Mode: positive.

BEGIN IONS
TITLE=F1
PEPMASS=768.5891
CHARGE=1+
184.0727 20 C5H15NO4P+
627.5321 39 C41H71O4+
760.5814 37
768.5819 100
END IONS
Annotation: Lipid: PC O-36:4 (C44H82NO7P, [M+H]+). Eluted at 6.7 min.

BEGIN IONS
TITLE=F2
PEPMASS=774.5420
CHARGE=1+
292.3006 2
339.2881 2
385.2740 67
390.2773 37
464.3152 2
508.2802 5 C27H43NO6P+
633.5234 23
756.5311 3 C45H75NO6P+ loss of H2O
772.0738 1
774.5415 100 precursor
END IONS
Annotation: Likely formula C45H76NO7P ([M+H]+, ion C45H77NO7P+). Eluted at 6.7 min.

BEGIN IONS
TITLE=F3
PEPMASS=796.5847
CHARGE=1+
184.0732 11 C5H15NO4P+
185.0771 2
186.0767 1
264.2689 1 C18H34N+
598.5547 3 C40H72NO2+
600.5941 1 C37H78NO4+
616.5659 3 C40H74NO3+
634.5567 1
655.5459 1 C39H76O5P+
753.4667 1
778.6169 10
794.0408 1
794.0594 1
796.5954 100 precursor
END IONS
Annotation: Composition C45H83NO8P+; not identified further. Likely class: Glycerophospholipids. Eluted at 6.7 min.

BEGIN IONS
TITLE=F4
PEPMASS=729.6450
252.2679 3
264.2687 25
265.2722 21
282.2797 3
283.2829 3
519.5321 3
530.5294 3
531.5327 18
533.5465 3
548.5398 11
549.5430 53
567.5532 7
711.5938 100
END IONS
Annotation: Unassigned. Eluted at 6.7 min.

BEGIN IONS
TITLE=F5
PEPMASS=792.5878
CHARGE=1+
184.0732 15 C5H15NO4P+
605.5572 1
606.5556 1
607.5556 4
651.5321 26
734.5655 3 C44H79O6P+•
792.5842 100 precursor
END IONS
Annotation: [M+H]+ of PC O-38:6, C46H82NO7P (rule-based lipid annotation). Eluted at 6.7 min.

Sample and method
Organism: Mus musculus
Study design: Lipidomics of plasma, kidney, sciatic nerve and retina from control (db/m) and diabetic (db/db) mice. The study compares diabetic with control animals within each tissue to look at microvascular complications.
Enos background: +/+
Material: sciatic nerve
Genotype: db/db
Health: diabetic
Title: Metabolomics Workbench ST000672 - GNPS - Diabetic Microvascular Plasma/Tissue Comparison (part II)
